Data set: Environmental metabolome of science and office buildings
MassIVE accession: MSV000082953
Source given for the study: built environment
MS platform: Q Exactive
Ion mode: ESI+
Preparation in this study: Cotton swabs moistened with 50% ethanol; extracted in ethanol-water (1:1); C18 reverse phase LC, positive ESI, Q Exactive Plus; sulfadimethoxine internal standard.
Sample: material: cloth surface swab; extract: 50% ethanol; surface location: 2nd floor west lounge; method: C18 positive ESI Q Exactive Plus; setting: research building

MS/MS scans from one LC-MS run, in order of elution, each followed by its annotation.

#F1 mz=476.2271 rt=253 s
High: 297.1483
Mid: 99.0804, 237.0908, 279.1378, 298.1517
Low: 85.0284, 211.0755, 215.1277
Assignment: Ion C25H34NO8+, likely [M+NH4]+ of C25H30O8; structure open. Confidence 0.98.
Ranked candidates for C25H30O8 [M+NH4]+: O=C1CCCCc2ccc(O)c(c2)-c2cc(ccc2OC2OC(CO)C(O)C(O)C2O)CC1, p=14% | O=C1CCCCc2ccc(OC3OC(CO)C(O)C(O)C3O)c(c2)Oc2ccc(cc2)CC1, p=11% | not listed, p=75%
Peaks: 85.0284 = C4H5O2+ | 99.0804 = C6H11O+ | 211.0755 = C14H11O2+ | 215.1277 = C11H19O4+ | 237.0908 = C16H13O2+ | 279.1378 = C19H19O2+ | 297.1483 = C19H21O3+

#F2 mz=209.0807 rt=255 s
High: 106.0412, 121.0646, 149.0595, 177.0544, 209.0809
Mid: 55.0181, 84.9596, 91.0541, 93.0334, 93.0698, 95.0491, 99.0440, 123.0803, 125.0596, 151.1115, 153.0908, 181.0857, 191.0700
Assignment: The ion is C11H13O4+. Confidence 1.00.
Peaks: 55.0181 = C3H3O+ | 91.0541 = C7H7+ | 93.0334 = C6H5O+ | 93.0698 = C7H9+ | 95.0491 = C6H7O+ | 99.0440 = C5H7O2+ | 106.0412 = C7H6O+• | 121.0646 = C8H9O+ | 123.0803 = C8H11O+ | 125.0596 = C7H9O2+ | 149.0595 = C9H9O2+ | 153.0908 = C9H13O2+ | 177.0544 = C10H9O3+ | 181.0857 = C10H13O3+ | 191.0700 = C11H11O3+ | 209.0809 = precursor

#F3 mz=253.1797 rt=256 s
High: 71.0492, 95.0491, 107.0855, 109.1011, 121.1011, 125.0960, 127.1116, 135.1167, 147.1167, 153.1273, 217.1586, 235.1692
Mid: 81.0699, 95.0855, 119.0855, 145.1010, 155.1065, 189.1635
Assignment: The ion is C15H25O3+. Confidence 1.00.
Peaks: 71.0492 = C4H7O+ | 81.0699 = C6H9+ | 95.0491 = C6H7O+ | 95.0855 = C7H11+ | 107.0855 = C8H11+ | 109.1011 = C8H13+ | 119.0855 = C9H11+ | 121.1011 = C9H13+ | 125.0960 = C8H13O+ | 127.1116 = C8H15O+ | 135.1167 = C10H15+ | 147.1167 = C11H15+ | 153.1273 = C10H17O+ | 155.1065 = C9H15O2+ | 189.1635 = C14H21+ | 217.1586 = C15H21O+ | 235.1692 = C15H23O2+

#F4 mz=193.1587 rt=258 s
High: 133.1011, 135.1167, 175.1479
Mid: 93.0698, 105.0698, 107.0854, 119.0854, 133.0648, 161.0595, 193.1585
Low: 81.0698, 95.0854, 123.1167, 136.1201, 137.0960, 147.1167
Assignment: The ion is C13H21O+. Confidence 1.00.
Peaks: 81.0698 = C6H9+ | 93.0698 = C7H9+ | 95.0854 = C7H11+ | 105.0698 = C8H9+ | 107.0854 = C8H11+ | 119.0854 = C9H11+ | 123.1167 = C9H15+ | 133.1011 = C10H13+ | 135.1167 = C10H15+ | 137.0960 = C9H13O+ | 147.1167 = C11H15+ | 175.1479 = C13H19+ | 193.1585 = precursor

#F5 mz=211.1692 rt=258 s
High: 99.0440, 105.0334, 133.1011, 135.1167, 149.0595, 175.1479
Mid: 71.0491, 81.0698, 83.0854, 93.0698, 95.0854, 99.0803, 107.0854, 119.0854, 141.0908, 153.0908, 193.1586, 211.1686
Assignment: Ion C13H23O2+, likely [M+H]+ of C13H22O2; structure open. Confidence 0.99.
Peaks: 71.0491 = C4H7O+ | 81.0698 = C6H9+ | 83.0854 = C6H11+ | 93.0698 = C7H9+ | 95.0854 = C7H11+ | 99.0440 = C5H7O2+ | 99.0803 = C6H11O+ | 107.0854 = C8H11+ | 133.1011 = C10H13+ | 135.1167 = C10H15+ | 141.0908 = C8H13O2+ | 153.0908 = C9H13O2+ | 175.1479 = C13H19+ | 193.1586 = C13H21O+ | 211.1686 = precursor

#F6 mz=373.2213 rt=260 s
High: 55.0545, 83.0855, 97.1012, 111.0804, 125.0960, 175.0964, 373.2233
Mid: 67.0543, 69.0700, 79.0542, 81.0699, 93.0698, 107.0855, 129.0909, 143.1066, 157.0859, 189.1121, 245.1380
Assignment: Tentative composition C19H33O7+. Confidence 0.88.
Peaks: 55.0545 = C4H7+ | 67.0543 = C5H7+ | 69.0700 = C5H9+ | 79.0542 = C6H7+ | 81.0699 = C6H9+ | 83.0855 = C6H11+ | 93.0698 = C7H9+ | 97.1012 = C7H13+ | 107.0855 = C8H11+ | 111.0804 = C7H11O+ | 125.0960 = C8H13O+ | 129.0909 = C7H13O2+ | 143.1066 = C8H15O2+ | 157.0859 = C8H13O3+ | 175.0964 = C8H15O4+ | 189.1121 = C9H17O4+ | 245.1380 = C12H21O5+ | 373.2233 = precursor

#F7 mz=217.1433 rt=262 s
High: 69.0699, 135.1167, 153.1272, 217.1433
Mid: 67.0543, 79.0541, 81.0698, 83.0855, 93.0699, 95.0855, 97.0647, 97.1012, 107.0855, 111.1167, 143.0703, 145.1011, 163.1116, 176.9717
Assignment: The ion is C11H21O4+. Confidence 1.00.
Peaks: 67.0543 = C5H7+ | 69.0699 = C5H9+ | 79.0541 = C6H7+ | 81.0698 = C6H9+ | 83.0855 = C6H11+ | 93.0699 = C7H9+ | 95.0855 = C7H11+ | 97.0647 = C6H9O+ | 97.1012 = C7H13+ | 107.0855 = C8H11+ | 111.1167 = C8H15+ | 135.1167 = C10H15+ | 143.0703 = C7H11O3+ | 145.1011 = C11H13+ | 153.1272 = C10H17O+ | 163.1116 = C11H15O+ | 217.1433 = precursor

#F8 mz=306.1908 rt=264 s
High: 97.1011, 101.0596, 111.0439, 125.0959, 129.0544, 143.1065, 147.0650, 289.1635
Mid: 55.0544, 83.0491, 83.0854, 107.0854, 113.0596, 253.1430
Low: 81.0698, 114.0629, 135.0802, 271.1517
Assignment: The ion is C14H28NO6+. Confidence 1.00.
Peaks: 55.0544 = C4H7+ | 81.0698 = C6H9+ | 83.0491 = C5H7O+ | 83.0854 = C6H11+ | 97.1011 = C7H13+ | 101.0596 = C5H9O2+ | 107.0854 = C8H11+ | 111.0439 = C6H7O2+ | 113.0596 = C6H9O2+ | 125.0959 = C8H13O+ | 129.0544 = C6H9O3+ | 135.0802 = C9H11O+ | 143.1065 = C8H15O2+ | 147.0650 = C6H11O4+ | 253.1430 = C14H21O4+ | 289.1635 = C14H25O6+

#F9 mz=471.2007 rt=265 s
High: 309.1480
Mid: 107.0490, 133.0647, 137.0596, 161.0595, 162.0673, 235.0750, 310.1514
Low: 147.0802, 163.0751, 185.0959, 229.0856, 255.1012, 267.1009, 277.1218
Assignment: Tentative composition C26H31O8+. Confidence 0.75.
Peaks: 107.0490 = C7H7O+ | 133.0647 = C9H9O+ | 137.0596 = C8H9O2+ | 147.0802 = C10H11O+ | 161.0595 = C10H9O2+ | 162.0673 = C10H10O2+• | 163.0751 = C10H11O2+ | 185.0959 = C13H13O+ | 229.0856 = C14H13O3+ | 235.0750 = C16H11O2+ | 255.1012 = C16H15O3+ | 267.1009 = C17H15O3+ | 277.1218 = C19H17O2+ | 309.1480 = C20H21O3+

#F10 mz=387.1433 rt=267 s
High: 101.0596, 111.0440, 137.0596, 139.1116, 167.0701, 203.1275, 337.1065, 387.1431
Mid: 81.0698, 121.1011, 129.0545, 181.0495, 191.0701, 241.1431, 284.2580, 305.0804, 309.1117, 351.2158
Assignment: Tentative composition C21H23O7+. Confidence 0.85.
Peaks: 81.0698 = C6H9+ | 101.0596 = C5H9O2+ | 111.0440 = C6H7O2+ | 121.1011 = C9H13+ | 129.0545 = C6H9O3+ | 137.0596 = C8H9O2+ | 139.1116 = C9H15O+ | 167.0701 = C9H11O3+ | 181.0495 = C9H9O4+ | 191.0701 = C11H11O3+ | 305.0804 = C19H13O4+ | 309.1117 = C19H17O4+ | 337.1065 = C20H17O5+ | 387.1431 = precursor

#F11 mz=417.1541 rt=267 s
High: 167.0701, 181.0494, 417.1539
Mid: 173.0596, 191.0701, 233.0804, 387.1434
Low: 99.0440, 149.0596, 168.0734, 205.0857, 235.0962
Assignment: The ion is C22H25O8+. Likely class: Furanoid lignans. Confidence 1.00.
Peaks: 99.0440 = C5H7O2+ | 149.0596 = C9H9O2+ | 167.0701 = C9H11O3+ | 173.0596 = C11H9O2+ | 181.0494 = C9H9O4+ | 191.0701 = C11H11O3+ | 205.0857 = C12H13O3+ | 233.0804 = C13H13O4+ | 235.0962 = C13H15O4+ | 387.1434 = C21H23O7+ | 417.1539 = precursor

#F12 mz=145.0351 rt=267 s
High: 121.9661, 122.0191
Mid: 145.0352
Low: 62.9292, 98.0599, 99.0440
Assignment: Not annotated.

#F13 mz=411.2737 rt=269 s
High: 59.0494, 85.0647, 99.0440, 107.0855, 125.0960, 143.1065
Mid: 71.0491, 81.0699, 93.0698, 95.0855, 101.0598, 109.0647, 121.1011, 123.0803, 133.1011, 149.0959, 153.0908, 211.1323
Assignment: The ion is C23H39O6+. Confidence 1.00.
Peaks: 59.0494 = C3H7O+ | 71.0491 = C4H7O+ | 81.0699 = C6H9+ | 85.0647 = C5H9O+ | 93.0698 = C7H9+ | 95.0855 = C7H11+ | 99.0440 = C5H7O2+ | 101.0598 = C5H9O2+ | 107.0855 = C8H11+ | 109.0647 = C7H9O+ | 121.1011 = C9H13+ | 123.0803 = C8H11O+ | 125.0960 = C8H13O+ | 133.1011 = C10H13+ | 143.1065 = C8H15O2+ | 149.0959 = C10H13O+ | 153.0908 = C9H13O2+ | 211.1323 = C12H19O3+

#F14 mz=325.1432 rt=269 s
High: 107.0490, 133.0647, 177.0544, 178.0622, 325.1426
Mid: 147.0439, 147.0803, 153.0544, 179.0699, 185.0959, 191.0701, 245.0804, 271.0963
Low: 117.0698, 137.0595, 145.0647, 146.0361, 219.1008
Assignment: The ion is C20H21O4+. Confidence 0.99.
Peaks: 107.0490 = C7H7O+ | 117.0698 = C9H9+ | 133.0647 = C9H9O+ | 137.0595 = C8H9O2+ | 145.0647 = C10H9O+ | 146.0361 = C9H6O2+• | 147.0439 = C9H7O2+ | 147.0803 = C10H11O+ | 153.0544 = C8H9O3+ | 177.0544 = C10H9O3+ | 178.0622 = C10H10O3+• | 179.0699 = C10H11O3+ | 185.0959 = C13H13O+ | 191.0701 = C11H11O3+ | 219.1008 = C13H15O3+ | 245.0804 = C14H13O4+ | 271.0963 = C16H15O4+ | 325.1426 = precursor

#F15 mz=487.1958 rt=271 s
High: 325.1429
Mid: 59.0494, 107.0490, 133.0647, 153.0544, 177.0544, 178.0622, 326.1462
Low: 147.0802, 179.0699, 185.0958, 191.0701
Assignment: Precursor ion composition C26H31O9+; no structure assigned.
Peaks: 59.0494 = C3H7O+ | 107.0490 = C7H7O+ | 133.0647 = C9H9O+ | 147.0802 = C10H11O+ | 153.0544 = C8H9O3+ | 177.0544 = C10H9O3+ | 179.0699 = C10H11O3+ | 185.0958 = C13H13O+ | 191.0701 = C11H11O3+ | 325.1429 = C20H21O4+

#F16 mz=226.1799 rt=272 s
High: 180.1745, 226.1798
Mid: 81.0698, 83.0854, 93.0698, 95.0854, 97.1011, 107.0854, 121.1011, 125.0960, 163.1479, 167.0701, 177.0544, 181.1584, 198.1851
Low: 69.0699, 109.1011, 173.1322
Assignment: The ion is C13H24NO2+. Confidence 1.00.
Peaks: 69.0699 = C5H9+ | 81.0698 = C6H9+ | 83.0854 = C6H11+ | 93.0698 = C7H9+ | 95.0854 = C7H11+ | 97.1011 = C7H13+ | 107.0854 = C8H11+ | 109.1011 = C8H13+ | 121.1011 = C9H13+ | 125.0960 = C8H13O+ | 163.1479 = C12H19+ | 173.1322 = C13H17+ | 180.1745 = C12H22N+ | 181.1584 = C12H21O+ | 198.1851 = C12H24NO+ | 226.1798 = precursor

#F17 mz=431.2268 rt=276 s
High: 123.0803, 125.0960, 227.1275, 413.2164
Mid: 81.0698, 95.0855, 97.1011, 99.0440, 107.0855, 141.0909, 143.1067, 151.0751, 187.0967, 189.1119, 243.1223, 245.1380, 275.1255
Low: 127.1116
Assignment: The ion is C21H35O9+. Confidence 0.96.
Peaks: 81.0698 = C6H9+ | 95.0855 = C7H11+ | 97.1011 = C7H13+ | 99.0440 = C5H7O2+ | 107.0855 = C8H11+ | 123.0803 = C8H11O+ | 125.0960 = C8H13O+ | 127.1116 = C8H15O+ | 141.0909 = C8H13O2+ | 143.1067 = C8H15O2+ | 151.0751 = C9H11O2+ | 187.0967 = C9H15O4+ | 189.1119 = C9H17O4+ | 227.1275 = C12H19O4+ | 243.1223 = C12H19O5+ | 245.1380 = C12H21O5+ | 413.2164 = C21H33O8+

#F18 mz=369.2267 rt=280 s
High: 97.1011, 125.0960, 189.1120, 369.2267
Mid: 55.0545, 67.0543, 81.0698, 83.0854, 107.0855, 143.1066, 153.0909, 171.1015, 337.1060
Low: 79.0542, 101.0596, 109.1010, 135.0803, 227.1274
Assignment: The ion is C20H33O6+. Confidence 0.98.
Peaks: 55.0545 = C4H7+ | 67.0543 = C5H7+ | 79.0542 = C6H7+ | 81.0698 = C6H9+ | 83.0854 = C6H11+ | 97.1011 = C7H13+ | 101.0596 = C5H9O2+ | 107.0855 = C8H11+ | 109.1010 = C8H13+ | 125.0960 = C8H13O+ | 135.0803 = C9H11O+ | 143.1066 = C8H15O2+ | 153.0909 = C9H13O2+ | 171.1015 = C9H15O3+ | 189.1120 = C9H17O4+ | 227.1274 = C12H19O4+ | 369.2267 = precursor

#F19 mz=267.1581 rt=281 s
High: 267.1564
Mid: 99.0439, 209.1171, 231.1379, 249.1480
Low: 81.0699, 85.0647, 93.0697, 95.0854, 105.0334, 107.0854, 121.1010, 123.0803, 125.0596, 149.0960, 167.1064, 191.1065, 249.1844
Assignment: No confident match or formula.

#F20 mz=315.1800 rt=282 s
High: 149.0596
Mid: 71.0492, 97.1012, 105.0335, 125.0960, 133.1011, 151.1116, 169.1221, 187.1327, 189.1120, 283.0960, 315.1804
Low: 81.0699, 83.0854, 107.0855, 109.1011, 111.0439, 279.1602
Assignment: Tentative composition C16H27O6+. Confidence 0.77.
Peaks: 71.0492 = C4H7O+ | 81.0699 = C6H9+ | 83.0854 = C6H11+ | 97.1012 = C7H13+ | 105.0335 = C7H5O+ | 107.0855 = C8H11+ | 109.1011 = C8H13+ | 111.0439 = C6H7O2+ | 125.0960 = C8H13O+ | 133.1011 = C10H13+ | 149.0596 = C9H9O2+ | 151.1116 = C10H15O+ | 169.1221 = C10H17O2+ | 187.1327 = C10H19O3+ | 189.1120 = C9H17O4+ | 315.1804 = precursor

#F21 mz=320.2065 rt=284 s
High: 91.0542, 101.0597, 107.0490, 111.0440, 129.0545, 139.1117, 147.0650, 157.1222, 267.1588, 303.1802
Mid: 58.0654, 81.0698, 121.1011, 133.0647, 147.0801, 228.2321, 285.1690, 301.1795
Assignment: The ion is C15H30NO6+. Confidence 1.00.
Peaks: 81.0698 = C6H9+ | 91.0542 = C7H7+ | 101.0597 = C5H9O2+ | 107.0490 = C7H7O+ | 111.0440 = C6H7O2+ | 121.1011 = C9H13+ | 129.0545 = C6H9O3+ | 133.0647 = C9H9O+ | 139.1117 = C9H15O+ | 147.0650 = C6H11O4+ | 147.0801 = C10H11O+ | 157.1222 = C9H17O2+ | 267.1588 = C15H23O4+ | 285.1690 = C15H25O5+ | 303.1802 = C15H27O6+

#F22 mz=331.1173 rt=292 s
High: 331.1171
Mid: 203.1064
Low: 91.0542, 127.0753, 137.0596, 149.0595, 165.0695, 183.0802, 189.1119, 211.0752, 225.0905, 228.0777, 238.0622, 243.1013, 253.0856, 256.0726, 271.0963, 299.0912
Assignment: Ion C18H19O6+, likely [M+H]+ of C18H18O6; structure open. Confidence 0.88.
Peaks: 91.0542 = C7H7+ | 127.0753 = C7H11O2+ | 137.0596 = C8H9O2+ | 149.0595 = C9H9O2+ | 165.0695 = C13H9+ | 183.0802 = C13H11O+ | 203.1064 = C13H15O2+ | 211.0752 = C14H11O2+ | 225.0905 = C15H13O2+ | 228.0777 = C14H12O3+• | 238.0622 = C15H10O3+• | 243.1013 = C15H15O3+ | 253.0856 = C16H13O3+ | 256.0726 = C15H12O4+• | 271.0963 = C16H15O4+ | 299.0912 = C17H15O5+ | 331.1171 = precursor

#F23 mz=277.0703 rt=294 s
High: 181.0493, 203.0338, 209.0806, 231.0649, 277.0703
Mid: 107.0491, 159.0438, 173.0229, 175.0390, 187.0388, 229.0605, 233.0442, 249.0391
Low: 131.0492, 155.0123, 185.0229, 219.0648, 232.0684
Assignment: The ion is C14H13O6+. Confidence 0.98.
Peaks: 107.0491 = C7H7O+ | 131.0492 = C9H7O+ | 159.0438 = C10H7O2+ | 175.0390 = C10H7O3+ | 181.0493 = C9H9O4+ | 187.0388 = C11H7O3+ | 203.0338 = C11H7O4+ | 219.0648 = C12H11O4+ | 231.0649 = C13H11O4+ | 233.0442 = C12H9O5+ | 249.0391 = C12H9O6+ | 277.0703 = precursor

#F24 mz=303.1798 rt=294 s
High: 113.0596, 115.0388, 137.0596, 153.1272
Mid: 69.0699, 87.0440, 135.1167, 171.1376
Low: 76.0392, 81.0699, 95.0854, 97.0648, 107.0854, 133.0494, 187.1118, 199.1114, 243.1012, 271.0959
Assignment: The ion is C15H27O6+. Confidence 0.99.
Peaks: 69.0699 = C5H9+ | 81.0699 = C6H9+ | 87.0440 = C4H7O2+ | 95.0854 = C7H11+ | 97.0648 = C6H9O+ | 107.0854 = C8H11+ | 113.0596 = C6H9O2+ | 115.0388 = C5H7O3+ | 133.0494 = C5H9O4+ | 135.1167 = C10H15+ | 137.0596 = C8H9O2+ | 153.1272 = C10H17O+ | 171.1376 = C10H19O2+ | 187.1118 = C13H15O+ | 199.1114 = C14H15O+

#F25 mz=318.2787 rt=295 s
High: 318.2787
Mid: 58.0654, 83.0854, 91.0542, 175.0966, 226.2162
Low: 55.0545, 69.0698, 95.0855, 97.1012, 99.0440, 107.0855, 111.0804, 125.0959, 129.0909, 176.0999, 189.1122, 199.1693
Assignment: Ion C21H36NO+, likely [M]+ of C21H36NO; structure open. Confidence 0.93.
Ranked candidates for C21H36NO [M]+: CC(=O)CCCCCCCCCC[N+](C)(C)Cc1ccccc1 (in silico), p=22% | not listed, p=78%
Peaks: 55.0545 = C4H7+ | 58.0654 = C3H8N+ | 69.0698 = C5H9+ | 83.0854 = C6H11+ | 91.0542 = C7H7+ | 95.0855 = C7H11+ | 97.1012 = C7H13+ | 107.0855 = C8H11+ | 111.0804 = C7H11O+ | 125.0959 = C8H13O+ | 226.2162 = C14H28NO+ | 318.2787 = precursor

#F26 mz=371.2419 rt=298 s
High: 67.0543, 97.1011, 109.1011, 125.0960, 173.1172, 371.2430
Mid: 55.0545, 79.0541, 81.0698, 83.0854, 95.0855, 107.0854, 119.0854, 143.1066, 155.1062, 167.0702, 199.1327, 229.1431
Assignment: Ion C20H35O6+, likely [M+H]+ of C20H34O6; structure open. Confidence 0.81.
Peaks: 55.0545 = C4H7+ | 67.0543 = C5H7+ | 79.0541 = C6H7+ | 81.0698 = C6H9+ | 83.0854 = C6H11+ | 95.0855 = C7H11+ | 97.1011 = C7H13+ | 107.0854 = C8H11+ | 109.1011 = C8H13+ | 119.0854 = C9H11+ | 125.0960 = C8H13O+ | 143.1066 = C8H15O2+ | 155.1062 = C9H15O2+ | 167.0702 = C9H11O3+ | 173.1172 = C9H17O3+ | 199.1327 = C11H19O3+ | 229.1431 = C12H21O4+ | 371.2430 = precursor

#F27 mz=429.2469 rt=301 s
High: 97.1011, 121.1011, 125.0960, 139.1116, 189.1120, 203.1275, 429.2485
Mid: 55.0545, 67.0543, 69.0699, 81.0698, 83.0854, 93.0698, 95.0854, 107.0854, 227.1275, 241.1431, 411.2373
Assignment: The ion is C22H37O8+. Confidence 0.98.
Peaks: 55.0545 = C4H7+ | 67.0543 = C5H7+ | 69.0699 = C5H9+ | 81.0698 = C6H9+ | 83.0854 = C6H11+ | 93.0698 = C7H9+ | 95.0854 = C7H11+ | 97.1011 = C7H13+ | 107.0854 = C8H11+ | 121.1011 = C9H13+ | 125.0960 = C8H13O+ | 139.1116 = C9H15O+ | 189.1120 = C9H17O4+ | 203.1275 = C10H19O4+ | 227.1275 = C12H19O4+ | 241.1431 = C13H21O4+ | 411.2373 = C22H35O7+ | 429.2485 = precursor

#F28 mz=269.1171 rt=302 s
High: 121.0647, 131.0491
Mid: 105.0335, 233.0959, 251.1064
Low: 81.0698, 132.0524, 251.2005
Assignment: The ion is C17H17O3+. Confidence 0.99.
Peaks: 81.0698 = C6H9+ | 105.0335 = C7H5O+ | 121.0647 = C8H9O+ | 131.0491 = C9H7O+ | 233.0959 = C17H13O+ | 251.1064 = C17H15O2+

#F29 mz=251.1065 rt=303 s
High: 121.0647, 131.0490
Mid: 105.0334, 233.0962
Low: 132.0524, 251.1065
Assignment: The ion is C17H15O2+. Confidence 0.99. May be an in-source fragment of F28.
Peaks: 105.0334 = C7H5O+ | 121.0647 = C8H9O+ | 131.0490 = C9H7O+ | 233.0962 = C17H13O+ | 251.1065 = precursor
